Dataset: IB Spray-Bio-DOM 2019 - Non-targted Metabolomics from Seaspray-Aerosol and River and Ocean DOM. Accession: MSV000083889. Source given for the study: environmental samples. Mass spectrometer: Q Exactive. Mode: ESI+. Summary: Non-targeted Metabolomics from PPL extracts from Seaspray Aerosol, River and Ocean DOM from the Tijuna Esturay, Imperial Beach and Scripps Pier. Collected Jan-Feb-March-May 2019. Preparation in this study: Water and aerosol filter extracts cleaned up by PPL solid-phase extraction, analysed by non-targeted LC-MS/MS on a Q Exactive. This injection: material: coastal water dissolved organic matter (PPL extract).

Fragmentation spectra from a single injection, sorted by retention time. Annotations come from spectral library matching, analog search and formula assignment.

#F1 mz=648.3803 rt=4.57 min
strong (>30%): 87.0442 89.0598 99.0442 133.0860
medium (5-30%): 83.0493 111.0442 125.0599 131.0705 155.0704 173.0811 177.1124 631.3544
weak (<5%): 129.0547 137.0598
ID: C28H58NO15+; most likely C28H54O15 as [M+NH4]+. No structure assigned. (p = 0.97).
Chance of each structure for C28H54O15 [M+NH4]+: OCCOCCOCCOCCOCCOCCOC1COC2C(OCCOCCOCCOCCOCCO)COC12 (in silico): 14% | other: 86%

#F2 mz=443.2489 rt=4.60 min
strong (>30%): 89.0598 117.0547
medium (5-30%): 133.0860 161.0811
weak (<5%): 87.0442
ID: C19H39O11+; most likely C19H38O11 as [M+H]+. No structure assigned. (p = 0.99).
Chance of each structure for C19H38O11 [M+H]+: COC(=O)COCCOCCOCCOCCOCCOCCOCCOCCO: 43% | O=C(O)CCOCCOCCOCCOCCOCCOCCOCCOCCO: 10% | other: 47%

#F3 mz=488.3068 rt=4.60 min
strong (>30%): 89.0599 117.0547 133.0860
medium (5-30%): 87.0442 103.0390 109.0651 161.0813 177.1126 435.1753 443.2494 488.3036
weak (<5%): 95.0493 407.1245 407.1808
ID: C21H46NO11+; most likely C21H42O11 as [M+NH4]+. No structure assigned. (p = 0.98)

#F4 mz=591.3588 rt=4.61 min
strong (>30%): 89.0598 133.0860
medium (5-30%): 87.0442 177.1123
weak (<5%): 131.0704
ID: C26H54O14, seen as [M+H]+. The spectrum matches HO-PEG13-OH, OCCOCCOCCOCCOCCOCCOCCOCCOCCOCCOCCOCCOCCO (MSI level 2).

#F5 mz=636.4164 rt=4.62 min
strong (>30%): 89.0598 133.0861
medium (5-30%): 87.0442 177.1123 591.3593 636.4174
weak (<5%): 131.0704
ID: C28H62NO14+; most likely C28H58O14 as [M+NH4]+. No structure assigned. (p = 0.94).
Chance of each structure for C28H58O14 [M+NH4]+: CCOCCOCCOCCOCCOCCOCCOCCOCCOCCOCCOCCOCCOCCO: 19% | OCCOCCOCCOCCOCCOCCOCCCCOCCOCCOCCOCCOCCOCCO (in silico): 13% | other: 68%

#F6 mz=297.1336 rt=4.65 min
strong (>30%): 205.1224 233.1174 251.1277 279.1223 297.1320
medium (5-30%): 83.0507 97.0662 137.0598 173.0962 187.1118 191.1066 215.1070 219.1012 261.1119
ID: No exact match. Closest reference: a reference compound, CC1C(=O)OC2C1CCC1(C)C(=O)C(=O)C(O)C(C)C21 ([M+H]+ 281.1384), shifted by +15.9949 (+O). 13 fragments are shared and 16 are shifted. That gives C15H20O6 ([M+H]+). The link is tentative.

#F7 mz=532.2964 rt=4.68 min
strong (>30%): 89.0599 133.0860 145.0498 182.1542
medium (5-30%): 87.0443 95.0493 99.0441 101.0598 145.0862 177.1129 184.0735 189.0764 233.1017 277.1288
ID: Composition C22H46NO13+; not identified further. (p = 0.99)

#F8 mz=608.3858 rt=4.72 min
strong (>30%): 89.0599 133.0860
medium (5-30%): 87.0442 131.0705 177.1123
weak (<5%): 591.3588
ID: Tentative: HO-PEG13-OH (C26H54O14, [M+NH4]+), OCCOCCOCCOCCOCCOCCOCCOCCOCCOCCOCCOCCOCCO, or a close isomer.

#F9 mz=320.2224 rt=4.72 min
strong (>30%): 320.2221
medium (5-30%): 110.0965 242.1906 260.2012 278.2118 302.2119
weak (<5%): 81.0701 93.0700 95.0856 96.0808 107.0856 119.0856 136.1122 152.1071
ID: Composition C19H30NO3+; not identified further. (p = 1.00)

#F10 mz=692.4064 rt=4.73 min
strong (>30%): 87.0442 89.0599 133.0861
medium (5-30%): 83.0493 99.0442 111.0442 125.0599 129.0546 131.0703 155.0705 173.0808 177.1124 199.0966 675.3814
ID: C30H62NO16+; most likely C30H58O16 as [M+NH4]+. No structure assigned. (p = 0.98)

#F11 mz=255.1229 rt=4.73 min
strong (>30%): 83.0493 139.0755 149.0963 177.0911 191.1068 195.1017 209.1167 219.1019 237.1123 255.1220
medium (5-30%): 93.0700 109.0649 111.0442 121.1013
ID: C13H19O5+; most likely C13H18O5 as [M+H]+. No structure assigned. (p = 0.89)

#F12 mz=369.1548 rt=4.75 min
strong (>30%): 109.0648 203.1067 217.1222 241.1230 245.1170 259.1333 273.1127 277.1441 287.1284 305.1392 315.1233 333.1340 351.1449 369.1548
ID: C18H25O8+; most likely C18H24O8 as [M+H]+. No structure assigned. (p = 0.96)

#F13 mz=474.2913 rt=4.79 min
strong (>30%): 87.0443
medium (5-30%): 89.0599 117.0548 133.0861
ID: C20H44NO11+; most likely C20H40O11 as [M+NH4]+. No structure assigned. Likely class: Organooxygen compounds. (p = 1.00).
Chance of each structure for C20H40O11 [M+NH4]+: CC(=O)OCCOCCOCCOCCOCCOCCOCCOCCOCCO (in silico): 23% | other: 77%

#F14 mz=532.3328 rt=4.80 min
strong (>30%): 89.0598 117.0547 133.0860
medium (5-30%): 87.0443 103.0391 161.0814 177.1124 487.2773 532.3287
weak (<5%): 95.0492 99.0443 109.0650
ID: C23H50NO12+; most likely C23H46O12 as [M+NH4]+. No structure assigned. (p = 0.93).
Chance of each structure for C23H46O12 [M+NH4]+: CCOC(=O)CCOCCOCCOCCOCCOCCOCCOCCOCCOCCO: 9% | CCOCCOCCOCCOCCOCCOCCOCCOCCOCCOCC(=O)OC: 9% | other: 82%

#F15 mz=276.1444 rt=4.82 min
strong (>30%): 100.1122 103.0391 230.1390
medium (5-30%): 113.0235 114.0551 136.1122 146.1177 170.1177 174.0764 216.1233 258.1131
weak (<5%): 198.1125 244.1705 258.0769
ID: C12H22NO6+; most likely C12H21NO6 as [M+H]+. No structure assigned. Likely class: Carboxylic acids and derivatives. (p = 0.96)

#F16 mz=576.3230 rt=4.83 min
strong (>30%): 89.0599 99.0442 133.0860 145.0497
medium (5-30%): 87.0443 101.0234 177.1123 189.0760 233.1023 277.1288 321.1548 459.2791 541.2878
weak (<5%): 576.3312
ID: C24H50NO14+; most likely C24H46O14 as [M+NH4]+. No structure assigned. (p = 0.99).
Chance of each structure for C24H46O14 [M+NH4]+: O=C(O)CCC(=O)OCCOCCOCCOCCOCCOCCOCCOCCOCCOCCO (in silico): 16% | other: 84%

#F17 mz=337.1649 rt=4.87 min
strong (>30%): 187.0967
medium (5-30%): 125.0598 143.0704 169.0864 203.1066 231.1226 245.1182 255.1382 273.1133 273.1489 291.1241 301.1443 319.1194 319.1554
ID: C18H25O6+; most likely C18H24O6 as [M+H]+. No structure assigned. (p = 0.84)

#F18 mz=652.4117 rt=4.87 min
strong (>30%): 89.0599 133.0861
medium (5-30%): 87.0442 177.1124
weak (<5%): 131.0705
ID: Tentative: HO-PEG14-OH (C28H58O15, [M+NH4]+), OCCOCCOCCOCCOCCOCCOCCOCCOCCOCCOCCOCCOCCOCCO, or a close isomer.

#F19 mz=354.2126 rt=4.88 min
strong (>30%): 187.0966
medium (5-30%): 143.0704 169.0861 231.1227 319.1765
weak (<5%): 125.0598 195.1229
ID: C15H32NO8+; most likely C15H28O8 as [M+NH4]+. No structure assigned. (p = 0.98).
Chance of each structure for C15H28O8 [M+NH4]+: O=C(O)CCCCCC(=O)OCCOCCOCCOCCO (in silico): 21% | other: 79%

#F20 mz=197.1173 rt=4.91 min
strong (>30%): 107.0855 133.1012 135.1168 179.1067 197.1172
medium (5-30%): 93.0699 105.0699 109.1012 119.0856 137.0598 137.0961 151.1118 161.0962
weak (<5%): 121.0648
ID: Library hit: Loliolide; C11H16O3; [M+H]+; CC12CC(O)CC(C)(C)C1=CC(=O)O2.

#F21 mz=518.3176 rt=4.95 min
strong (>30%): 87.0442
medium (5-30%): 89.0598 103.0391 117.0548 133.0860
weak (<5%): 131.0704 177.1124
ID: C22H48NO12+; most likely C22H44O12 as [M+NH4]+. No structure assigned. (p = 1.00).
Chance of each structure for C22H44O12 [M+NH4]+: CC(=O)OCCOCCOCCOCCOCCOCCOCCOCCOCCOCCO (in silico): 21% | COC(=O)CCOCCOCCOCCOCCOCCOCCOCCOCCOCCO: 3% | other: 76%

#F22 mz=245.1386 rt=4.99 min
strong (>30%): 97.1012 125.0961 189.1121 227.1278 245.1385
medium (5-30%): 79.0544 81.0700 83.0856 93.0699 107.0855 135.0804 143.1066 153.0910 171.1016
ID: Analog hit: Diethyl 2-methyl-3-oxosuccinate | CCOC(=O)C(=O)C(C)C(=O)OCC | [M+H]+ | delta +42.0470 | +C3H6. 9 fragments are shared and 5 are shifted. Formula C12H20O5, [M+H]+. The scaffold is a hypothesis.

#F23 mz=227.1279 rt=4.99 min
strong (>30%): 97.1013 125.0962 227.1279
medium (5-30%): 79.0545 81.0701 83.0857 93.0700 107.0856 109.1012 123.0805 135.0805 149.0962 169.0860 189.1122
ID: Composition C12H19O4+; not identified further. (p = 1.00)

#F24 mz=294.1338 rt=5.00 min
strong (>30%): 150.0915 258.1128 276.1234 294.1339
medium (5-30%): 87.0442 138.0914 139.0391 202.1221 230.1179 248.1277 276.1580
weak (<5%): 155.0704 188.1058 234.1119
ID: C15H20NO5+; most likely C15H19NO5 as [M+H]+. No structure assigned. (p = 0.82)

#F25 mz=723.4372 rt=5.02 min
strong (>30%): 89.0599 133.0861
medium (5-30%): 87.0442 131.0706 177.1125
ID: C32H66O17, seen as [M+H]+; assigned to HO-PEG16-OH, OCCOCCOCCOCCOCCOCCOCCOCCOCCOCCOCCOCCOCCOCCOCCOCCO. (p = 0.95).
Chance of each structure for C32H66O17 [M+H]+: HO-PEG16-OH, OCCOCCOCCOCCOCCOCCOCCOCCOCCOCCOCCOCCOCCOCCOCCOCCO: 95% | other: 5%

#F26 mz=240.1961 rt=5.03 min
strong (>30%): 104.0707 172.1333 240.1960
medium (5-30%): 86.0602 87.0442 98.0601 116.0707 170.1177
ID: C14H26NO2+; most likely C14H25NO2 as [M+H]+. No structure assigned. (p = 0.93).
Chance of each structure for C14H25NO2 [M+H]+: CC(C)=CCN(CC=C(C)C)CCCC(=O)O (in silico): 11% | other: 89%

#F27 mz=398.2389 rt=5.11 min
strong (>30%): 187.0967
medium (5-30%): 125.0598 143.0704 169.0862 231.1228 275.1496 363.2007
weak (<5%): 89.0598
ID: C17H36NO9+; most likely C17H32O9 as [M+NH4]+. No structure assigned. (p = 0.97).
Chance of each structure for C17H32O9 [M+NH4]+: O=C(O)CCCCCC(=O)OCCOCCOCCOCCOCCO (in silico): 16% | other: 84%

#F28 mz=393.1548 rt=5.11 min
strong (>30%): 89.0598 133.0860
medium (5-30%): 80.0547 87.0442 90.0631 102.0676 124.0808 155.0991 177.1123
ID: C20H25O8+; most likely C20H24O8 as [M+H]+. No structure assigned. (p = 0.88)

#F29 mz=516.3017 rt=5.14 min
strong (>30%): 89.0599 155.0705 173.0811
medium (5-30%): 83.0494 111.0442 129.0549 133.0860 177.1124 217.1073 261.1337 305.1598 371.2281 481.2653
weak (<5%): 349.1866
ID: C22H46NO12+; most likely C22H42O12 as [M+NH4]+. No structure assigned. (p = 0.96).
Chance of each structure for C22H42O12 [M+NH4]+: O=C(O)CCCCC(=O)OCCOCCOCCOCCOCCOCCOCCOCCO: 30% | other: 70%

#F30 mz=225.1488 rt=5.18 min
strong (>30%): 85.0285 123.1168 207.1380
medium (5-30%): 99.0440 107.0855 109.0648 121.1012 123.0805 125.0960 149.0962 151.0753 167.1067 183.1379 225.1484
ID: C13H21O3+; most likely C13H20O3 as [M+H]+. No structure assigned. (p = 0.96)

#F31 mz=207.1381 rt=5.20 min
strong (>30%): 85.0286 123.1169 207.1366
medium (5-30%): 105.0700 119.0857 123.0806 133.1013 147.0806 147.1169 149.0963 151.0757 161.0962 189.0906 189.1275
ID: Composition C13H19O2+; not identified further. (p = 0.99)

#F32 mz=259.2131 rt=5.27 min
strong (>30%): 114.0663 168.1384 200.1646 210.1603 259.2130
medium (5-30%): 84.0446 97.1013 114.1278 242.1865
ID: C12H27N4O2+; most likely C12H26N4O2 as [M+H]+. No structure assigned. (p = 0.84)

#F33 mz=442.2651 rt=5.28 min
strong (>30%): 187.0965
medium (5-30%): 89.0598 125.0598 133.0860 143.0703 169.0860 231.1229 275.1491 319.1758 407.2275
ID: C19H40NO10+; most likely C19H36O10 as [M+NH4]+. No structure assigned. (p = 0.97).
Chance of each structure for C19H36O10 [M+NH4]+: O=C(O)CCCCCC(=O)OCCOCCOCCOCCOCCOCCO (in silico): 16% | other: 84%
